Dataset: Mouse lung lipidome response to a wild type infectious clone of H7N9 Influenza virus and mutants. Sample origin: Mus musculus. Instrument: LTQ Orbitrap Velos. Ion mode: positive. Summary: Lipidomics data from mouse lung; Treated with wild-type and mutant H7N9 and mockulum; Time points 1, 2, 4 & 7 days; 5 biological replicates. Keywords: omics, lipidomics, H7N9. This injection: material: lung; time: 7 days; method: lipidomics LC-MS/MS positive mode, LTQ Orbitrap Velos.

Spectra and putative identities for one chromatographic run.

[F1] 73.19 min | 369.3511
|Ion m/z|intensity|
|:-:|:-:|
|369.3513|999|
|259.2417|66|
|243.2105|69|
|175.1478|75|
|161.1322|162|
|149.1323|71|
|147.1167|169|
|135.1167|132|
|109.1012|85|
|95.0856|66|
Composition C27H45+; not identified further. Class: Steroids and steroid derivatives. Estimated probability 1.00.
Fragment ions: 95.0856 = C7H11+; 109.1012 = C8H13+; 135.1167 = C10H15+; 147.1167 = C11H15+; 149.1323 = C11H17+; 161.1322 = C12H17+; 175.1478 = C13H19+ (loss of C14H26); 243.2105 = C18H27+ (loss of C9H18); 259.2417 = C19H31+ (loss of C8H14); 369.3513 = C27H45+ precursor

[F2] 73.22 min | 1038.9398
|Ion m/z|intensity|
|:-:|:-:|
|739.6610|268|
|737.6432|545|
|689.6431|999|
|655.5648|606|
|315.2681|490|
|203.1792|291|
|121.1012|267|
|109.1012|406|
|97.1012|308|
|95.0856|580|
Likely formula C67H120O6 ([M+NH4]+, ion C67H124NO6+). Class: Glycerolipids. Estimated probability 0.98.
Fragment ions: 95.0856 = C7H11+; 97.1012 = C7H13+; 109.1012 = C8H13+; 121.1012 = C9H13+; 203.1792 = C15H23+; 315.2681 = C22H35O+; 655.5648 = C43H75O4+; 689.6431 = C45H85O4+; 737.6432 = C49H85O4+; 739.6610 = C49H87O4+

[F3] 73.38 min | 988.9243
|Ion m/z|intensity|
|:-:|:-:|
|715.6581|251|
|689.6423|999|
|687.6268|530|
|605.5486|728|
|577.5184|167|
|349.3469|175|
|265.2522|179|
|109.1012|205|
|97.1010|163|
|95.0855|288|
Level 3: TG 60:2 | C63H118O6 | [M+NH4]+.
Fragment ions: 95.0855 = C7H11+; 97.1010 = C7H13+; 109.1012 = C8H13+; 265.2522 = C18H33O+; 349.3469 = C24H45O+; 577.5184 = C37H69O4+; 605.5486 = C39H73O4+; 687.6268 = C45H83O4+; 689.6423 = C45H85O4+; 715.6581 = C47H87O4+

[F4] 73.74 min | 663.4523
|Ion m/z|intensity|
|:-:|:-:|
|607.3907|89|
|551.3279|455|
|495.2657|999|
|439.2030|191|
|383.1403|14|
[M+H]+, C42H63O4P, CC(C)(C)c1ccc(OP(=O)(Oc2ccc(C(C)(C)C)cc2C(C)(C)C)Oc2ccc(C(C)(C)C)cc2C(C)(C)C)c(C(C)(C)C)c1, Tris(2,4-di-tert-butylphenyl)phosphate [level 2].
Fragment ions: 383.1403 = C22H24O4P+; 439.2030 = C26H32O4P+; 495.2657 = C30H40O4P+ (loss of C12H24); 551.3279 = C34H48O4P+ (loss of C8H16); 607.3907 = C38H56O4P+ (loss of C4H8)

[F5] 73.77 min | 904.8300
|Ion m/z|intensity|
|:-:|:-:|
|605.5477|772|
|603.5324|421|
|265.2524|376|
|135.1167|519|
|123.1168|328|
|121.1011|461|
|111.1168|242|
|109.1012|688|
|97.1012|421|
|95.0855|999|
Lipid: TG 54:2 (C57H106O6, [M+NH4]+).
Fragment ions: 95.0855 = C7H11+; 97.1012 = C7H13+; 109.1012 = C8H13+; 111.1168 = C8H15+; 121.1011 = C9H13+; 123.1168 = C9H15+; 135.1167 = C10H15+; 265.2524 = C18H33O+; 603.5324 = C39H71O4+; 605.5477 = C39H73O4+

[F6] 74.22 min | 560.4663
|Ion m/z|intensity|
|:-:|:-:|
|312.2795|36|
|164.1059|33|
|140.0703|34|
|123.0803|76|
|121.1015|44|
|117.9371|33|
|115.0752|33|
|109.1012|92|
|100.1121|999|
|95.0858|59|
Composition C35H62NO4+; not identified further. Estimated probability 0.92.
Fragment ions: 95.0858 = C7H11+; 100.1121 = C6H14N+; 109.1012 = C8H13+; 121.1015 = C9H13+; 123.0803 = C8H11O+

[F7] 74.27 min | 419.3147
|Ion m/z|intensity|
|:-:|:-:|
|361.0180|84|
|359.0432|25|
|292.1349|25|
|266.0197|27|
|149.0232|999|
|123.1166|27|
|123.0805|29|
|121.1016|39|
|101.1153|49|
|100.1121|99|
Likely formula C26H42O4 ([M+H]+, ion C26H43O4+). Estimated probability 0.96.
Structure candidates for C26H42O4 [M+H]+, most likely first: Diisononyl phthalate, CC(C)CCCCCCOC(=O)c1ccccc1C(=O)OCCCCCCC(C)C: 0.30; Octyl decyl phthalate, CCCCCCCCCCOC(=O)c1ccccc1C(=O)OCCCCCCCC: 0.04; Dinonyl phthalate, CCCCCCCCCOC(=O)c1ccccc1C(=O)OCCCCCCCCC: 0.03; other: 0.63
Fragment ions: 149.0232 = C8H5O3+

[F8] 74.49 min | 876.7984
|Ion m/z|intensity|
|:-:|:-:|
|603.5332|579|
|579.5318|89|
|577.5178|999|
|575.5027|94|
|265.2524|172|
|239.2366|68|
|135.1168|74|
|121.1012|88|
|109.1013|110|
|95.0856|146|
Lipid: TG 52:2 (C55H102O6, [M+NH4]+).
Fragment ions: 95.0856 = C7H11+; 109.1013 = C8H13+; 121.1012 = C9H13+; 135.1168 = C10H15+; 239.2366 = C16H31O+; 265.2524 = C18H33O+; 575.5027 = C37H67O4+; 577.5178 = C37H69O4+; 603.5332 = C39H71O4+

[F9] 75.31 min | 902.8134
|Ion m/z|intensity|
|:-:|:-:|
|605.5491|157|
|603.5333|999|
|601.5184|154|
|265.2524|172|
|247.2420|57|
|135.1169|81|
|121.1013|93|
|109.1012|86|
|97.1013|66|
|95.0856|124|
Level 3: TG 54:3 | C57H104O6 | [M+NH4]+. Sum composition; the individual chains are not resolved.
Fragment ions: 95.0856 = C7H11+; 97.1013 = C7H13+; 109.1012 = C8H13+; 121.1013 = C9H13+; 135.1169 = C10H15+; 247.2420 = C18H31+; 265.2524 = C18H33O+; 601.5184 = C39H69O4+; 603.5333 = C39H71O4+; 605.5491 = C39H73O4+

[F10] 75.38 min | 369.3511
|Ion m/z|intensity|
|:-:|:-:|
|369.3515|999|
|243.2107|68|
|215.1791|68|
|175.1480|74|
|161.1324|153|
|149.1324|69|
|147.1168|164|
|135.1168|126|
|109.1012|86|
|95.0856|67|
Composition C27H45+; not identified further. Class: Steroids and steroid derivatives. Estimated probability 1.00.
Fragment ions: 95.0856 = C7H11+; 109.1012 = C8H13+; 135.1168 = C10H15+; 147.1168 = C11H15+; 149.1324 = C11H17+; 161.1324 = C12H17+; 175.1480 = C13H19+ (loss of C14H26); 215.1791 = C16H23+ (loss of C11H22); 243.2107 = C18H27+ (loss of C9H18); 369.3515 = C27H45+ precursor

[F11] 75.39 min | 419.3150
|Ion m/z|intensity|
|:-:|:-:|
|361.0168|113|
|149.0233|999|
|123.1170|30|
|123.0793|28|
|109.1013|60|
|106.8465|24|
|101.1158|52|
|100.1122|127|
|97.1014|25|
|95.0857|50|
Likely formula C26H42O4 ([M+H]+, ion C26H43O4+). Estimated probability 0.96.
Structure candidates for C26H42O4 [M+H]+, most likely first: Diisononyl phthalate, CC(C)CCCCCCOC(=O)c1ccccc1C(=O)OCCCCCCC(C)C: 0.30; Octyl decyl phthalate, CCCCCCCCCCOC(=O)c1ccccc1C(=O)OCCCCCCCC: 0.04; Dinonyl phthalate, CCCCCCCCCOC(=O)c1ccccc1C(=O)OCCCCCCCCC: 0.03; other: 0.63
Fragment ions: 95.0857 = C7H11+; 109.1013 = C8H13+; 149.0233 = C8H5O3+

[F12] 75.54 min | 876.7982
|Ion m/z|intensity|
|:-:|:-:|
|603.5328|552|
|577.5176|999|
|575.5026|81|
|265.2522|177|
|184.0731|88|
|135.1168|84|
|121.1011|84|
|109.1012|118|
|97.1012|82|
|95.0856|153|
triacylglycerol; TG 52:2; C55H102O6; [M+NH4]+.
Fragment ions: 95.0856 = C7H11+; 97.1012 = C7H13+; 109.1012 = C8H13+; 121.1011 = C9H13+; 135.1168 = C10H15+; 265.2522 = C18H33O+; 575.5026 = C37H67O4+; 577.5176 = C37H69O4+; 603.5328 = C39H71O4+

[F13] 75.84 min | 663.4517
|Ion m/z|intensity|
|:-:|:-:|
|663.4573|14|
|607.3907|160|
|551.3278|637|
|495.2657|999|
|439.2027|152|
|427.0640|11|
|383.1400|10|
C42H63O4P, seen as [M+H]+. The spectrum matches Tris(2,4-di-tert-butylphenyl)phosphate, CC(C)(C)c1ccc(OP(=O)(Oc2ccc(C(C)(C)C)cc2C(C)(C)C)Oc2ccc(C(C)(C)C)cc2C(C)(C)C)c(C(C)(C)C)c1 (MSI level 2). No standard was run, so an isomer is possible.
Fragment ions: 383.1400 = C22H24O4P+; 439.2027 = C26H32O4P+; 495.2657 = C30H40O4P+ (loss of C12H24); 551.3278 = C34H48O4P+ (loss of C8H16); 607.3907 = C38H56O4P+ (loss of C4H8); 663.4573 = C42H64O4P+ precursor

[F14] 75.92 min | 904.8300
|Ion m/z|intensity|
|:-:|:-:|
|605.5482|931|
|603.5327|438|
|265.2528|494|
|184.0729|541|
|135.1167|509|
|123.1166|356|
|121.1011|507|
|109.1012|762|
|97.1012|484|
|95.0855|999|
Formula only (level 4): ion C57H110NO6+; adduct uncertain.
Fragment ions: 95.0855 = C7H11+; 97.1012 = C7H13+; 109.1012 = C8H13+; 121.1011 = C9H13+; 123.1166 = C9H15+; 135.1167 = C10H15+; 184.0729 = C9H12O4+•; 265.2528 = C18H33O+; 603.5327 = C39H71O4+; 605.5482 = C39H73O4+

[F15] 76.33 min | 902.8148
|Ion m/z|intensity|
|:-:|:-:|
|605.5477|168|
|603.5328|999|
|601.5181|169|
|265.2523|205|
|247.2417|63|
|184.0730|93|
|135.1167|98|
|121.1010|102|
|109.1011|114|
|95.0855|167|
Level 3: TG 54:3 | C57H104O6 | [M+NH4]+. Only the total of carbons and double bonds is known.
Fragment ions: 95.0855 = C7H11+; 109.1011 = C8H13+; 121.1010 = C9H13+; 135.1167 = C10H15+; 247.2417 = C18H31+; 265.2523 = C18H33O+; 601.5181 = C39H69O4+; 603.5328 = C39H71O4+; 605.5477 = C39H73O4+

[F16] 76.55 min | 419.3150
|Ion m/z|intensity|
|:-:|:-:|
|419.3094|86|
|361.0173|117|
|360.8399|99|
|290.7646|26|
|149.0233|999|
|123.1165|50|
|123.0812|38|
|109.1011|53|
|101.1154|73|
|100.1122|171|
Likely formula C26H42O4 ([M+H]+, ion C26H43O4+). Estimated probability 0.97.
Structure candidates for C26H42O4 [M+H]+, most likely first: Diisononyl phthalate, CC(C)CCCCCCOC(=O)c1ccccc1C(=O)OCCCCCCC(C)C: 0.30; Octyl decyl phthalate, CCCCCCCCCCOC(=O)c1ccccc1C(=O)OCCCCCCCC: 0.04; Dinonyl phthalate, CCCCCCCCCOC(=O)c1ccccc1C(=O)OCCCCCCCCC: 0.03; other: 0.63
Fragment ions: 109.1011 = C8H13+; 123.1165 = C9H15+; 149.0233 = C8H5O3+

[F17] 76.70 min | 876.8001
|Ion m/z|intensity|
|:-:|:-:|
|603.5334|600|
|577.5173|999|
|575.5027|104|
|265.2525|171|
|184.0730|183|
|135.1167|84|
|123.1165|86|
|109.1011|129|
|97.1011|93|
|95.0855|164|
Level 3: TG 52:2 | C55H102O6 | [M+NH4]+. Only the total of carbons and double bonds is known.
Fragment ions: 95.0855 = C7H11+; 97.1011 = C7H13+; 109.1011 = C8H13+; 123.1165 = C9H15+; 135.1167 = C10H15+; 265.2525 = C18H33O+; 575.5027 = C37H67O4+; 577.5173 = C37H69O4+; 603.5334 = C39H71O4+

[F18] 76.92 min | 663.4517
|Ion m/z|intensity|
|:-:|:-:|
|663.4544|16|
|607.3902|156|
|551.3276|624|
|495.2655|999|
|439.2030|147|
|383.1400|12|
[M+H]+ of Tris(2,4-di-tert-butylphenyl)phosphate (C42H63O4P); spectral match. CC(C)(C)c1ccc(OP(=O)(Oc2ccc(C(C)(C)C)cc2C(C)(C)C)Oc2ccc(C(C)(C)C)cc2C(C)(C)C)c(C(C)(C)C)c1.
Fragment ions: 383.1400 = C22H24O4P+; 439.2030 = C26H32O4P+; 495.2655 = C30H40O4P+ (loss of C12H24); 551.3276 = C34H48O4P+ (loss of C8H16); 607.3902 = C38H56O4P+ (loss of C4H8); 663.4544 = C42H64O4P+ precursor

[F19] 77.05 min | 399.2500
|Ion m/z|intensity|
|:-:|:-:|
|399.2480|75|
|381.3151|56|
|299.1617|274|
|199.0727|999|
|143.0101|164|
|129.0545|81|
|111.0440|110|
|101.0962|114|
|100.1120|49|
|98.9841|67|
C18H39O7P, [M+H]+: Tri(butoxyethyl)phosphate or an isomer (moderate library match). CCCCOCCOP(=O)(OCCOCCCC)OCCOCCCC.
Fragment ions: 98.9841 = H4O4P+; 101.0962 = C6H13O+; 143.0101 = C2H8O5P+; 199.0727 = C6H16O5P+; 299.1617 = C12H28O6P+ (loss of C6H12O); 399.2480 = C18H40O7P+ precursor

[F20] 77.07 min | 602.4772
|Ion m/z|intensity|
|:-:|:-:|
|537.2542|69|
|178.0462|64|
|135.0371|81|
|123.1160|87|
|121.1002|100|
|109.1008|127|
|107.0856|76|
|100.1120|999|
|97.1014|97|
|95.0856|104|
Composition C37H64NO5+; not identified further. Estimated probability 0.91.
Structure candidates for C37H63NO5 [M+H]+, most likely first: COC1CC23COCC(C)(C1OCC(C)(N)C(C)C)C2CCC1C3=CCC2(C)C(C(=O)O)C(C)(C(C)C(C)C)CCC12C: 0.15; CCC(N)(CC)COC1C(OC)CC23COCC1(C)C2CCC1C3=CCC2(C)C(C(=O)O)C(C)(C(C)C(C)C)CCC12C: 0.04; COC1CC2(C)COCC3(C4=CCC5(C)C(C(=O)O)C(C)(C(C)C(C)C)CCC5(C)C4CCC23)C1OCC(N)C(C)(C)C: 0.04; COC1CC23COCC(C)(C1OCC(N)C(C)(C)C)C2CCC1C3=CCC2(C)C(C(=O)O)C(C)(C(C)C(C)C)CCC12C: 0.03; COC1CC2(C)COCC3(C4=CCC5(C)C(C(=O)O)C(C)(C(C)C(C)C)CCC5(C)C4CCC23)C1OCC(C)(N)C(C)C: 0.03; other: 0.71
Fragment ions: 95.0856 = C7H11+; 97.1014 = C7H13+; 100.1120 = C6H14N+; 107.0856 = C8H11+; 109.1008 = C8H13+; 121.1002 = C9H13+; 123.1160 = C9H15+
